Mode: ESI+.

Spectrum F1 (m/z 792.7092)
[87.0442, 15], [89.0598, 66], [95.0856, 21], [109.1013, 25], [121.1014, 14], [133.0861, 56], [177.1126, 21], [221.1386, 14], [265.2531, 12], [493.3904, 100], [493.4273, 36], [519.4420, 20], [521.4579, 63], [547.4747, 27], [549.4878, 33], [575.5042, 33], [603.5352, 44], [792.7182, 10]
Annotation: Best ion formula, uncertain: C49H94NO6+. It comes off at 11.4 min. Energy setting: 35.
Assigned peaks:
- 87.0442 C4H7O2+
- 95.0856 C7H11+
- 109.1013 C8H13+
- 265.2531 C18H33O+
- 493.3904 C30H53O5+
- 493.4273 C31H57O4+
- 519.4420 C33H59O4+
- 521.4579 C33H61O4+
- 547.4747 C35H63O4+
- 549.4878 C35H65O4+
- 575.5042 C37H67O4+
- 603.5352 C39H71O4+

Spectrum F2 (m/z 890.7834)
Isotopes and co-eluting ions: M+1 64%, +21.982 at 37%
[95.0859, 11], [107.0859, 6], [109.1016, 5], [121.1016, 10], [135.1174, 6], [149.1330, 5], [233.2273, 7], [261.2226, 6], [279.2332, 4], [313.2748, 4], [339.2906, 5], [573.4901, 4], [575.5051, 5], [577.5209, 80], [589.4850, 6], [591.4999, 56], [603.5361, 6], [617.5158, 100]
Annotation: Likely formula C55H100O7 ([M+NH4]+, ion C55H104NO7+). It comes off at 11.4 min. Energy setting: 35.
Assigned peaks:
- 95.0859 C7H11+
- 107.0859 C8H11+
- 109.1016 C8H13+
- 149.1330 C11H17+
- 233.2273 C17H29+
- 261.2226 C18H29O+
- 313.2748 C19H37O3+
- 339.2906 C21H39O3+
- 575.5051 C37H67O4+
- 577.5209 C37H69O4+
- 589.4850 C37H65O5+
- 591.4999 C37H67O5+
- 603.5361 C39H71O4+
- 617.5158 C39H69O5+

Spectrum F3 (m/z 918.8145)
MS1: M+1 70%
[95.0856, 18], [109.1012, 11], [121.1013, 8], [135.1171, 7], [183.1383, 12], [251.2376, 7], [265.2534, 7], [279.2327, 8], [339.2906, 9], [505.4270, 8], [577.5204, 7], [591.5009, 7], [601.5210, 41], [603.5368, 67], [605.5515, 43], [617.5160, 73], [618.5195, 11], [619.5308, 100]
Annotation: Likely formula C57H104O7 ([M+NH4]+, ion C57H108NO7+). It comes off at 11.4 min. Energy setting: 35.
Assigned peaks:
- 95.0856 C7H11+
- 109.1012 C8H13+
- 183.1383 C11H19O2+
- 251.2376 C17H31O+
- 265.2534 C18H33O+
- 279.2327 C18H31O2+
- 339.2906 C21H39O3+
- 505.4270 C32H57O4+
- 577.5204 C37H69O4+
- 591.5009 C37H67O5+
- 601.5210 C39H69O4+
- 603.5368 C39H71O4+
- 605.5515 C39H73O4+
- 617.5160 C39H69O5+
- 619.5308 C39H71O5+

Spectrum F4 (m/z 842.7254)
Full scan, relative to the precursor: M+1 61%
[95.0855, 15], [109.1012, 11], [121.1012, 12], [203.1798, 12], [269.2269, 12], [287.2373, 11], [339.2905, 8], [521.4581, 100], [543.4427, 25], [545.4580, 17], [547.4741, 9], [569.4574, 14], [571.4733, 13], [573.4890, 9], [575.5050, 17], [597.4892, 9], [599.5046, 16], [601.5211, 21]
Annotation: [M+NH4]+ of TG 50:5, C53H92O6 (rule-based lipid annotation). Sum composition; the individual chains are not resolved. It comes off at 11.4 min. Energy setting: 35.
Assigned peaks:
- 95.0855 C7H11+
- 109.1012 C8H13+
- 203.1798 C15H23+
- 269.2269 C20H29+
- 287.2373 C20H31O+
- 339.2905 C21H39O3+
- 521.4581 C33H61O4+
- 543.4427 C35H59O4+
- 545.4580 C35H61O4+
- 547.4741 C35H63O4+
- 569.4574 C37H61O4+
- 571.4733 C37H63O4+
- 573.4890 C37H65O4+
- 575.5050 C37H67O4+
- 597.4892 C39H65O4+
- 599.5046 C39H67O4+
- 601.5211 C39H69O4+

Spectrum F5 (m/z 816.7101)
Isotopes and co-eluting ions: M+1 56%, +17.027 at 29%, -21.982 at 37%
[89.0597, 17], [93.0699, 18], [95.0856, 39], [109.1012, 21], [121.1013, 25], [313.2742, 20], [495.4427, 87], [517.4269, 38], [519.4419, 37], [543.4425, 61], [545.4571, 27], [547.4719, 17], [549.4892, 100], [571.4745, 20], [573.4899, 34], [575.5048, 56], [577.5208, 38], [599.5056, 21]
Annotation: Lipid: TG 48:4 (C51H90O6, [M+NH4]+). It comes off at 11.4 min. Energy setting: 35.
Assigned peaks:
- 93.0699 C7H9+
- 95.0856 C7H11+
- 109.1012 C8H13+
- 313.2742 C19H37O3+
- 495.4427 C31H59O4+
- 517.4269 C33H57O4+
- 519.4419 C33H59O4+
- 543.4425 C35H59O4+
- 545.4571 C35H61O4+
- 547.4719 C35H63O4+
- 549.4892 C35H65O4+
- 571.4745 C37H63O4+
- 573.4899 C37H65O4+
- 575.5048 C37H67O4+
- 577.5208 C37H69O4+
- 599.5056 C39H67O4+

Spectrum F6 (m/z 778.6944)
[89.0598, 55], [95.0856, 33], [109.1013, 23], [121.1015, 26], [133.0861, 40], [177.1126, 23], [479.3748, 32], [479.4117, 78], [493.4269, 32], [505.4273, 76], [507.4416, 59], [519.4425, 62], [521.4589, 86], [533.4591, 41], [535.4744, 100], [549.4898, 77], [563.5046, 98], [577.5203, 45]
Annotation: Likely formula C48H88O6 ([M+NH4]+, ion C48H92NO6+). It comes off at 11.4 min. Energy setting: 35.
Assigned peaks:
- 95.0856 C7H11+
- 109.1013 C8H13+
- 479.3748 C29H51O5+
- 479.4117 C30H55O4+
- 493.4269 C31H57O4+
- 505.4273 C32H57O4+
- 507.4416 C32H59O4+
- 519.4425 C33H59O4+
- 521.4589 C33H61O4+
- 533.4591 C34H61O4+
- 535.4744 C34H63O4+
- 549.4898 C35H65O4+
- 563.5046 C36H67O4+
- 577.5203 C37H69O4+

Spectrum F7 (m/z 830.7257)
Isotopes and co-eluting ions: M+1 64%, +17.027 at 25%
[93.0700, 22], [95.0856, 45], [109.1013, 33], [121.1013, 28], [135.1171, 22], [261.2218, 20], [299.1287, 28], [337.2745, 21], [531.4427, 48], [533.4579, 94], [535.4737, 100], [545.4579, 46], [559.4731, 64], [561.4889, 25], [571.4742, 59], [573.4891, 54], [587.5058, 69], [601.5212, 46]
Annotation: [M+NH4]+ of TG 49:4, C52H92O6 (rule-based lipid annotation). It comes off at 11.4 min. Energy setting: 35.
Assigned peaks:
- 93.0700 C7H9+
- 95.0856 C7H11+
- 109.1013 C8H13+
- 261.2218 C18H29O+
- 299.1287 C18H19O4+
- 337.2745 C21H37O3+
- 531.4427 C34H59O4+
- 533.4579 C34H61O4+
- 535.4737 C34H63O4+
- 545.4579 C35H61O4+
- 559.4731 C36H63O4+
- 561.4889 C36H65O4+
- 571.4742 C37H63O4+
- 573.4891 C37H65O4+
- 587.5058 C38H67O4+
- 601.5212 C39H69O4+

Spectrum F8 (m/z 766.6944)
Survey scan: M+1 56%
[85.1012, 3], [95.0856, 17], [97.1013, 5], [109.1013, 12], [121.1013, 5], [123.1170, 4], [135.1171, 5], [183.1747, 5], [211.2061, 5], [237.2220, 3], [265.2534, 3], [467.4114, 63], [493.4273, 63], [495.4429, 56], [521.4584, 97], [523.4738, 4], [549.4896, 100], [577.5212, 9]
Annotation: Level 3: TG 44:1 | C47H88O6 | [M+NH4]+. It comes off at 11.4 min. Energy setting: 35.
Assigned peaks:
- 95.0856 C7H11+
- 97.1013 C7H13+
- 109.1013 C8H13+
- 123.1170 C9H15+
- 183.1747 C12H23O+
- 211.2061 C14H27O+
- 467.4114 C29H55O4+
- 493.4273 C31H57O4+
- 495.4429 C31H59O4+
- 521.4584 C33H61O4+
- 523.4738 C33H63O4+
- 549.4896 C35H65O4+
- 577.5212 C37H69O4+

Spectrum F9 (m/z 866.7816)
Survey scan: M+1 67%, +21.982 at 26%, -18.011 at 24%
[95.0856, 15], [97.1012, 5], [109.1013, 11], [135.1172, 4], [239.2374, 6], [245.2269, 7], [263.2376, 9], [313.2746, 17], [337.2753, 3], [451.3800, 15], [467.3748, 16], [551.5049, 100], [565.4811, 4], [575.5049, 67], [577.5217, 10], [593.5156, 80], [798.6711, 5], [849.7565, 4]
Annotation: Best ion formula, uncertain: C53H104NO7+. It comes off at 11.4 min. Energy setting: 35.
Assigned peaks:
- 95.0856 C7H11+
- 97.1012 C7H13+
- 109.1013 C8H13+
- 239.2374 C16H31O+
- 245.2269 C18H29+
- 263.2376 C18H31O+
- 313.2746 C19H37O3+
- 451.3800 C28H51O4+
- 467.3748 C28H51O5+
- 551.5049 C35H67O4+
- 565.4811 C35H65O5+
- 577.5217 C37H69O4+
- 593.5156 C37H69O5+

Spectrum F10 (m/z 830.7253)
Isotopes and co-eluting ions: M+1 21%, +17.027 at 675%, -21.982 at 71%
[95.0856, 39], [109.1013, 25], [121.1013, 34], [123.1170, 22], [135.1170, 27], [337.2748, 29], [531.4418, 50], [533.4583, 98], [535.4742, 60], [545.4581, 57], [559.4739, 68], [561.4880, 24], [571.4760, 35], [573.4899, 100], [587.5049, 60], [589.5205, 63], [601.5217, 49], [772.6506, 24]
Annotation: [M+NH4]+ of TG 49:4, C52H92O6 (rule-based lipid annotation). It comes off at 11.5 min. Energy setting: 35.
Assigned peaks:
- 95.0856 C7H11+
- 109.1013 C8H13+
- 123.1170 C9H15+
- 337.2748 C21H37O3+
- 531.4418 C34H59O4+
- 533.4583 C34H61O4+
- 535.4742 C34H63O4+
- 545.4581 C35H61O4+
- 559.4739 C36H63O4+
- 561.4880 C36H65O4+
- 573.4899 C37H65O4+
- 587.5049 C38H67O4+
- 589.5205 C38H69O4+
- 601.5217 C39H69O4+

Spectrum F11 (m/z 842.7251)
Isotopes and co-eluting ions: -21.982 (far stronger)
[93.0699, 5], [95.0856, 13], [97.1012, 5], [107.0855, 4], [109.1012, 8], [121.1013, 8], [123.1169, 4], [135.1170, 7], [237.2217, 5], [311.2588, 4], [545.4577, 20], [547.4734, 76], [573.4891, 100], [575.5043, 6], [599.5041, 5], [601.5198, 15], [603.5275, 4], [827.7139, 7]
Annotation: Likely formula C53H92O6 ([M+NH4]+, ion C53H96NO6+). It comes off at 11.5 min. Energy setting: 35.
Assigned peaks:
- 93.0699 C7H9+
- 95.0856 C7H11+
- 97.1012 C7H13+
- 107.0855 C8H11+
- 109.1012 C8H13+
- 123.1169 C9H15+
- 237.2217 C16H29O+
- 311.2588 C19H35O3+
- 545.4577 C35H61O4+
- 547.4734 C35H63O4+
- 573.4891 C37H65O4+
- 575.5043 C37H67O4+
- 599.5041 C39H67O4+
- 601.5198 C39H69O4+

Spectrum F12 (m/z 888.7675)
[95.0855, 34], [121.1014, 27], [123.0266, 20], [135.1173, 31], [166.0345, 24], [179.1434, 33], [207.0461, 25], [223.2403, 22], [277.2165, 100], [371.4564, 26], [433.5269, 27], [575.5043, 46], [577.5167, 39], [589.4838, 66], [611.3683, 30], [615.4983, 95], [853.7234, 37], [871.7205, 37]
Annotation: The ion is C55H102NO7+. It comes off at 11.5 min. Energy setting: 35.
Assigned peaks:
- 95.0855 C7H11+
- 166.0345 C4H8NO6+
- 179.1434 C12H19O+
- 277.2165 C18H29O2+
- 575.5043 C37H67O4+
- 589.4838 C37H65O5+
- 615.4983 C39H67O5+

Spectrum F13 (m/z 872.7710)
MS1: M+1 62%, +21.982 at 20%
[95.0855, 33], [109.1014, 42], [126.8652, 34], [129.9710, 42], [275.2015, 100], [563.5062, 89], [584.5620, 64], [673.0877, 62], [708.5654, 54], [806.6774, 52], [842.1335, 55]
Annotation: The ion is C55H102NO6+. It comes off at 11.5 min. Energy setting: 35.
Assigned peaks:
- 95.0855 C7H11+
- 109.1014 C8H13+
- 275.2015 C18H27O2+
- 563.5062 C36H67O4+
- 584.5620 C36H74NO4+

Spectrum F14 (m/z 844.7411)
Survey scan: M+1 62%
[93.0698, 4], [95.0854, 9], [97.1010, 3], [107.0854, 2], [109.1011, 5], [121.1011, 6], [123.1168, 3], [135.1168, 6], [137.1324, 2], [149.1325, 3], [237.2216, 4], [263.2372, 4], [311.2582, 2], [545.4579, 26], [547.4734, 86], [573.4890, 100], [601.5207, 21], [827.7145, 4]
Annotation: Lipid: TG 50:4 (C53H94O6, [M+NH4]+). It comes off at 11.5 min. Energy setting: 35.
Assigned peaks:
- 95.0854 C7H11+
- 109.1011 C8H13+
- 545.4579 C35H61O4+
- 547.4734 C35H63O4+
- 573.4890 C37H65O4+
- 601.5207 C39H69O4+

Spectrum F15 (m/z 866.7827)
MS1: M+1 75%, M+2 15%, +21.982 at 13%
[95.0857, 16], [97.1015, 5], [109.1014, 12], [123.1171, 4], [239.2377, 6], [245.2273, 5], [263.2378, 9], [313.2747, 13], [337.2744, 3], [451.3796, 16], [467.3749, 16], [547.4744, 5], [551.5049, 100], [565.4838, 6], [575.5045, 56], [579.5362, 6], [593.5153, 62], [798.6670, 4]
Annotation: Best ion formula, uncertain: C53H104NO7+. It comes off at 11.5 min. Energy setting: 35.
Assigned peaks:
- 95.0857 C7H11+
- 97.1015 C7H13+
- 109.1014 C8H13+
- 123.1171 C9H15+
- 239.2377 C16H31O+
- 245.2273 C18H29+
- 263.2378 C18H31O+
- 313.2747 C19H37O3+
- 451.3796 C28H51O4+
- 467.3749 C28H51O5+
- 551.5049 C35H67O4+
- 565.4838 C35H65O5+
- 579.5362 C37H71O4+
- 593.5153 C37H69O5+

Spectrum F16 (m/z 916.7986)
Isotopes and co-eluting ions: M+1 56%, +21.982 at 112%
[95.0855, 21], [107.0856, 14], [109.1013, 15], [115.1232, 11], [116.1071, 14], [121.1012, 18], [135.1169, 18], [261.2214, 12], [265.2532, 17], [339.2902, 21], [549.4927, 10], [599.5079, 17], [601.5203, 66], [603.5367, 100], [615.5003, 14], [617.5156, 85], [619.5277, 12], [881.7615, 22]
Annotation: The ion is C57H106NO7+. Likely class: Glycerolipids. It comes off at 11.5 min. Energy setting: 35.
Assigned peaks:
- 95.0855 C7H11+
- 107.0856 C8H11+
- 109.1013 C8H13+
- 261.2214 C18H29O+
- 265.2532 C18H33O+
- 339.2902 C21H39O3+
- 601.5203 C39H69O4+
- 603.5367 C39H71O4+
- 615.5003 C39H67O5+
- 617.5156 C39H69O5+
- 619.5277 C39H71O5+
- 881.7615 C57H101O6+ (loss of H2O + NH3)

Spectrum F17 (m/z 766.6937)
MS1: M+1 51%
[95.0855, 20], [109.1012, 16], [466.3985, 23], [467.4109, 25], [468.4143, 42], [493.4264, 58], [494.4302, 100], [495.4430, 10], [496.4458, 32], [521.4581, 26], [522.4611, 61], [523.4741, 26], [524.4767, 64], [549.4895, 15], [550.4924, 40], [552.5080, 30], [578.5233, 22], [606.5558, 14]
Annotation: Level 3: TG 44:1 | C47H88O6 | [M+NH4]+. It comes off at 11.6 min. Energy setting: 35.
Assigned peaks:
- 95.0855 C7H11+
- 109.1012 C8H13+
- 467.4109 C29H55O4+
- 493.4264 C31H57O4+
- 495.4430 C31H59O4+
- 521.4581 C33H61O4+
- 523.4741 C33H63O4+
- 549.4895 C35H65O4+

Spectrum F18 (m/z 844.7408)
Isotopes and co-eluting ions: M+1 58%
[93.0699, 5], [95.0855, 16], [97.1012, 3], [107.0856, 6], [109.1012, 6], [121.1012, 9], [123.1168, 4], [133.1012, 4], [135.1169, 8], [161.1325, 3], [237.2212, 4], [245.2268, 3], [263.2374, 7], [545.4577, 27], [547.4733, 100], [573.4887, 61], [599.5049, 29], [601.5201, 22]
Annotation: Lipid: TG 50:4 (C53H94O6, [M+NH4]+). It comes off at 11.6 min. Energy setting: 35.
Assigned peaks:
- 93.0699 C7H9+
- 95.0855 C7H11+
- 107.0856 C8H11+
- 109.1012 C8H13+
- 123.1168 C9H15+
- 263.2374 C18H31O+
- 545.4577 C35H61O4+
- 547.4733 C35H63O4+
- 573.4887 C37H65O4+
- 599.5049 C39H67O4+
- 601.5201 C39H69O4+

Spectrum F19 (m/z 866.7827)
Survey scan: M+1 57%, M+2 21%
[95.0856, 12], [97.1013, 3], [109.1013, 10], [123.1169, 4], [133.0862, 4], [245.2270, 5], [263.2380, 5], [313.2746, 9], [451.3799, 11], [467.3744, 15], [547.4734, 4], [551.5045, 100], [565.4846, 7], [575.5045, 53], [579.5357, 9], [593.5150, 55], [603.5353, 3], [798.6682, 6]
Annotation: Best ion formula, uncertain: C53H104NO7+. It comes off at 11.6 min. Energy setting: 35.
Assigned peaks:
- 95.0856 C7H11+
- 109.1013 C8H13+
- 245.2270 C18H29+
- 263.2380 C18H31O+
- 313.2746 C19H37O3+
- 451.3799 C28H51O4+
- 467.3744 C28H51O5+
- 551.5045 C35H67O4+
- 565.4846 C35H65O5+
- 579.5357 C37H71O4+
- 593.5150 C37H69O5+

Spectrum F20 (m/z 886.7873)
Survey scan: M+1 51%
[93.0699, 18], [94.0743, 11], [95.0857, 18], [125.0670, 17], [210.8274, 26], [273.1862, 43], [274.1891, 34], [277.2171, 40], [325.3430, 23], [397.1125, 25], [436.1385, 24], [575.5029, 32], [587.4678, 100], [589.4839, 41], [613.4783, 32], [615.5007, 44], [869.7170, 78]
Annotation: Best ion formula, uncertain: C56H104NO6+. It comes off at 11.6 min. Energy setting: 35.
Assigned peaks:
- 93.0699 C7H9+
- 95.0857 C7H11+
- 273.1862 C18H25O2+
- 277.2171 C18H29O2+
- 575.5029 C37H67O4+
- 587.4678 C37H63O5+
- 589.4839 C37H65O5+
- 615.5007 C39H67O5+

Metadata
Source: Homo sapiens
Mass spectrometer: Obitrap ID-X Tribrid
Study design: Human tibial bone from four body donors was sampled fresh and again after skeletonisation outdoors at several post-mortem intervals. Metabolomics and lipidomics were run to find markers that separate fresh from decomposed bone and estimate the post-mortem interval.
Run details: method: reversed-phase C18, positive ESI, lipidomics; time: 2-10 days (fresh, pre-placement); clinical group: deceased body donor; material: tibial bone; decomposition stage: Fresh
Data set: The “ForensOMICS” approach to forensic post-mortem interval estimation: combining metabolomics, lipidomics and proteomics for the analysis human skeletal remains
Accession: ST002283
